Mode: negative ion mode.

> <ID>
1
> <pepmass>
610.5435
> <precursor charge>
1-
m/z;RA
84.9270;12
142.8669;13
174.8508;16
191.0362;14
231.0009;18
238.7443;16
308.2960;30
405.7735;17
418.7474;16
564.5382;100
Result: Composition C37H72NO5-; not identified further. (p = 0.96).
Assigned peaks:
308.2960 C20H38NO-
564.5382 C36H70NO3-

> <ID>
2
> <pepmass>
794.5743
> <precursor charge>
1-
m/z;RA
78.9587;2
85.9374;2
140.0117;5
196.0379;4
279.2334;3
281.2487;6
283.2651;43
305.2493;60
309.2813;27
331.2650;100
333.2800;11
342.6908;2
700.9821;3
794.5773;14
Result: PE 40:4, C45H82NO8P, [M-H]-; phosphatidylethanolamine by its class-specific fragments. Sum composition; the individual chains are not resolved.
Assigned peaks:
140.0117 C2H7NO4P-
281.2487 C18H33O2-
283.2651 C18H35O2-
305.2493 C20H33O2-
309.2813 C20H37O2-
331.2650 C22H35O2-
333.2800 C22H37O2-
794.5773 precursor

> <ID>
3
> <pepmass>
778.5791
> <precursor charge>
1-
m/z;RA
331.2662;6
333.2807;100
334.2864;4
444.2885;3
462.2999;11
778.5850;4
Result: Likely formula C45H82NO7P ([M-H]-, ion C45H81NO7P-). Likely class: Glycerophospholipids. (p = 0.98).
Assigned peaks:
333.2807 C22H37O2-
462.2999 C23H45NO6P-
778.5850 precursor

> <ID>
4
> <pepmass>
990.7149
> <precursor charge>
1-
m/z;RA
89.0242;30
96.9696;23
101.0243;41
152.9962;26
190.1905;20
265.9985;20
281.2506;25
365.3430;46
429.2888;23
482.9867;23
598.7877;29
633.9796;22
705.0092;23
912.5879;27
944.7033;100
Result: Composition C53H100NO15-; not identified further. (p = 0.94).
Assigned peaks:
89.0242 C3H5O3-
101.0243 C4H5O3-
365.3430 C24H45O2-
429.2888 C26H39NO4-•
944.7033 C52H98NO13-

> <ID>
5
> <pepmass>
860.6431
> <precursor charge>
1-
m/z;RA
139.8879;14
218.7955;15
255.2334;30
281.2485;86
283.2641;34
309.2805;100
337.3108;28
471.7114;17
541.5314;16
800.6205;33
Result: phosphatidylcholine; PC 38:1; C46H90NO8P; [M+HCOO]-.
Assigned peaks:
255.2334 C16H31O2-
281.2485 C18H33O2-
283.2641 C18H35O2-
309.2805 C20H37O2-
337.3108 C22H41O2-
800.6205 C45H87NO8P-

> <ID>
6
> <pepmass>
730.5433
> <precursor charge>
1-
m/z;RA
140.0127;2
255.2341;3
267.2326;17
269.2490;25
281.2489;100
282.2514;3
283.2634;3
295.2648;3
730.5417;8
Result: [M-H]- of PE 17:0_18:1, C40H78NO8P (rule-based lipid annotation). Chain lengths come from the fragments; sn-positions and double-bond positions are open.
Assigned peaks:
267.2326 C17H31O2-
269.2490 C17H33O2-
281.2489 C18H33O2-
730.5417 precursor

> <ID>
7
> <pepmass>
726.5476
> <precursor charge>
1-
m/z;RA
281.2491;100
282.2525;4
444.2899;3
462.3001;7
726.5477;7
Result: Composition C41H77NO7P-; not identified further. (p = 1.00).
Assigned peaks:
281.2491 C18H33O2-
462.3001 C23H45NO6P-
726.5477 precursor

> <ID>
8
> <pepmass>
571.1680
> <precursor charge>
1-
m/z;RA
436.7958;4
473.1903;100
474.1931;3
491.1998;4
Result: The ion is best explained as C18H36O18P-.
Assigned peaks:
473.1903 C18H33O14-
491.1998 C18H35O15-

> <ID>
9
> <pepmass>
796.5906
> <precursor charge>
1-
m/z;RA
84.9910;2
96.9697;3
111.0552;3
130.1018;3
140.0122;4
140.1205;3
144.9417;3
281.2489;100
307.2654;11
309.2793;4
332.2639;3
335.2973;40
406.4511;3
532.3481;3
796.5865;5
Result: phosphatidylethanolamine; PE 18:1_22:2; C45H84NO8P; [M-H]-.
Assigned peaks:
140.0122 C2H7NO4P-
281.2489 C18H33O2-
307.2654 C20H35O2-
335.2973 C22H39O2-
796.5865 precursor

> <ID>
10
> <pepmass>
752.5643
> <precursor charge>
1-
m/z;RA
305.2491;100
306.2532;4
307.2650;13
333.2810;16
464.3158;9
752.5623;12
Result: Composition C43H79NO7P-; not identified further. (p = 0.99).
Assigned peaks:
305.2491 C20H33O2-
307.2650 C20H35O2-
333.2810 C22H37O2-
464.3158 C23H47NO6P-
752.5623 precursor

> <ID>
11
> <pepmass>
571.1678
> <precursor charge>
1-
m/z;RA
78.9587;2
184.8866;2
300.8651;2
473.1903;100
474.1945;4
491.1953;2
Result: The ion is best explained as C18H36O18P-.
Assigned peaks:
473.1903 C18H33O14-

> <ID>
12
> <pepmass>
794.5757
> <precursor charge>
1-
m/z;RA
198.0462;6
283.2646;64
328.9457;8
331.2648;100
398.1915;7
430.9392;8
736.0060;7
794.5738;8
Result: [M-H]- of PE 40:4, C45H82NO8P. (p = 0.90).
Assigned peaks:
283.2646 C18H35O2-
331.2648 C22H35O2-
794.5738 precursor

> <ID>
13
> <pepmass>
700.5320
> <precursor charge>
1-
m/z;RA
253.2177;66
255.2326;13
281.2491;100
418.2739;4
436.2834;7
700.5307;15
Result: Composition C39H75NO7P-; not identified further. Likely class: Glycerophospholipids. (p = 1.00).
Assigned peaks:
253.2177 C16H29O2-
255.2326 C16H31O2-
281.2491 C18H33O2-
436.2834 C21H43NO6P-
700.5307 precursor

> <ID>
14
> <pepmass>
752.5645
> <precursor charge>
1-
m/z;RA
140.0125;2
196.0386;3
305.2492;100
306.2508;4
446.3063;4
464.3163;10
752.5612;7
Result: Composition C43H79NO7P-; not identified further. (p = 1.00).
Assigned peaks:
305.2492 C20H33O2-
464.3163 C23H47NO6P-
752.5612 precursor

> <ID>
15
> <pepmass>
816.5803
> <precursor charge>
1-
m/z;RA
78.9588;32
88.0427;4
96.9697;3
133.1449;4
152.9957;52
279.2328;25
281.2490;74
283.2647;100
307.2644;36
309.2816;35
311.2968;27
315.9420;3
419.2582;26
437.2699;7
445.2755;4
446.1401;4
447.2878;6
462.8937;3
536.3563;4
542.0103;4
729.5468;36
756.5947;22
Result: Lipid: PS 38:1 (C44H84NO10P, [M-H]-). Sum composition; the individual chains are not resolved.
Assigned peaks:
78.9588 O3P-
152.9957 C3H6O5P-
279.2328 C18H31O2-
281.2490 C18H33O2-
283.2647 C18H35O2-
307.2644 C20H35O2-
309.2816 C20H37O2-
311.2968 C20H39O2-
447.2878 C23H44O6P-
729.5468 C41H78O8P-

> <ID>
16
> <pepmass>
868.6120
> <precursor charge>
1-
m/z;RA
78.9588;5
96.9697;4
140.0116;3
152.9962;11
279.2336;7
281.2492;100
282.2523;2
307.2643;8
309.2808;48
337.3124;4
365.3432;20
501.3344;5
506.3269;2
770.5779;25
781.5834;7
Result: [M-H]- of PS 42:3, C48H88NO10P. (p = 0.93).
Assigned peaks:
78.9588 O3P-
96.9697 H2O4P-
152.9962 C3H6O5P-
279.2336 C18H31O2-
281.2492 C18H33O2-
307.2643 C20H35O2-
309.2808 C20H37O2-
365.3432 C24H45O2-
501.3344 C27H50O6P-

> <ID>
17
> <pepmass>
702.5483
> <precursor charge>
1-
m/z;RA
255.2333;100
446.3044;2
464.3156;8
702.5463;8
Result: Composition C39H77NO7P-; not identified further. Likely class: Glycerophospholipids. (p = 0.99).
Assigned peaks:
255.2333 C16H31O2-
464.3156 C23H47NO6P-
702.5463 precursor

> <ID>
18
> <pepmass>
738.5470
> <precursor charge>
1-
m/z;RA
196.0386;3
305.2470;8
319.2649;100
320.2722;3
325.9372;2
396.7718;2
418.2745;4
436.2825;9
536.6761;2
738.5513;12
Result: Likely formula C42H78NO7P ([M-H]-, ion C42H77NO7P-). (p = 0.99).
Assigned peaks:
319.2649 C21H35O2-
418.2745 C21H41NO5P-
436.2825 C21H43NO6P-
738.5513 precursor

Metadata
Species: Homo sapiens
Instrument: Thermo Q Exactive Orbitrap
Preparation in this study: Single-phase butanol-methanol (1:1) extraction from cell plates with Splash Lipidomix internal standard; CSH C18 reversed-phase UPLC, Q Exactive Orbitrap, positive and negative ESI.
Strain: LNCaP AI
Extract: butanol-methanol (1:1)
Material: LNCaP AI cells
Method: negative polarity, reversed-phase C18
This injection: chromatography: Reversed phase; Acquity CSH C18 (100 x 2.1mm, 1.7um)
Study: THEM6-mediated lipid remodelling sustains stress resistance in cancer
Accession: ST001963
